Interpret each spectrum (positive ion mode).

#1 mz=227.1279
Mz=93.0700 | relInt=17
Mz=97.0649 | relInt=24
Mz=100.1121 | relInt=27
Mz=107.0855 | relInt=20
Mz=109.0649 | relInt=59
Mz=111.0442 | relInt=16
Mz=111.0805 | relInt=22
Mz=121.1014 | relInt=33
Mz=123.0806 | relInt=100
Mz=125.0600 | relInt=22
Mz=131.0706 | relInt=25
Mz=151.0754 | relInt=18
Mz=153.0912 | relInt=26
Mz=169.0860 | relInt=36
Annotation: Composition C12H19O4+; not identified further. Observed at 146 s.
Peak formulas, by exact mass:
- 169.0860: C9H13O3+ loss of C3H6O
- 153.0912: C9H13O2+ loss of C3H6O2
- 151.0754: C9H11O2+ loss of C3H8O2
- 131.0706: C6H11O3+ loss of C6H8O
- 125.0600: C7H9O2+ loss of C5H10O2
- 111.0805: C7H11O+ loss of C5H8O3
- 111.0442: C6H7O2+ loss of C6H12O2
- 109.0649: C7H9O+ loss of C5H10O3
- 107.0855: C8H11+ loss of C4H8O4
- 97.0649: C6H9O+ loss of C6H10O3
- 93.0700: C7H9+ loss of C5H10O4

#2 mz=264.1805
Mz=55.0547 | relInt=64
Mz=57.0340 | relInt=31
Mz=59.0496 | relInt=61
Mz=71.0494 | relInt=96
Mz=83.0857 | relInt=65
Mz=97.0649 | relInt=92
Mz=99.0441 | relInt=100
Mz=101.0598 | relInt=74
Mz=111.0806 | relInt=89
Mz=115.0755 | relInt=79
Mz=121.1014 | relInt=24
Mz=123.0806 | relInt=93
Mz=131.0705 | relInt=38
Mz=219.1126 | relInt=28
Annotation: Likely formula C12H22O5 ([M+NH4]+, ion C12H26NO5+). Observed at 146 s.
Peak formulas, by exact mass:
- 131.0705: C6H11O3+ loss of C6H15NO2
- 115.0755: C6H11O2+ loss of C6H15NO3
- 111.0806: C7H11O+ loss of C5H15NO4
- 101.0598: C5H9O2+ loss of C7H17NO3
- 99.0441: C5H7O2+ loss of C7H19NO3
- 97.0649: C6H9O+ loss of C6H17NO4
- 83.0857: C6H11+ loss of C6H15NO5
- 71.0494: C4H7O+ loss of C8H19NO4
- 59.0496: C3H7O+
- 57.0340: C3H5O+
- 55.0547: C4H7+

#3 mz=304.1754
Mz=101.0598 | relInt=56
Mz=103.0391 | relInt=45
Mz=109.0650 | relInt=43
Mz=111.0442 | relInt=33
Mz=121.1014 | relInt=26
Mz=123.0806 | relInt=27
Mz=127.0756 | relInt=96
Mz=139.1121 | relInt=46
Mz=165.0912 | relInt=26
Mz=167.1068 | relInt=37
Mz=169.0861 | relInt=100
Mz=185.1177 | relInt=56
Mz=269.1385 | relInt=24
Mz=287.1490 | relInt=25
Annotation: Composition C14H26NO6+; not identified further. Observed at 146 s.
Peak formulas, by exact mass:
- 287.1490: C14H23O6+ loss of NH3
- 269.1385: C14H21O5+ loss of H2O + NH3
- 185.1177: C10H17O3+ loss of C4H9NO3
- 169.0861: C9H13O3+ loss of C5H13NO3
- 167.1068: C10H15O2+ loss of C4H11NO4
- 165.0912: C10H13O2+ loss of C4H13NO4
- 139.1121: C9H15O+ loss of C5H11NO5
- 127.0756: C7H11O2+ loss of C7H15NO4
- 111.0442: C6H7O2+ loss of C8H19NO4
- 109.0650: C7H9O+ loss of C7H17NO5
- 103.0391: C4H7O3+
- 101.0598: C5H9O2+

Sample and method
Source: Mus musculus
Instrument: Q Exactive
Material: feces
Treatment: mono-colonized with Lactobacillus reuteri
Study: Mono-Colonized GF Reporter Mice
Repository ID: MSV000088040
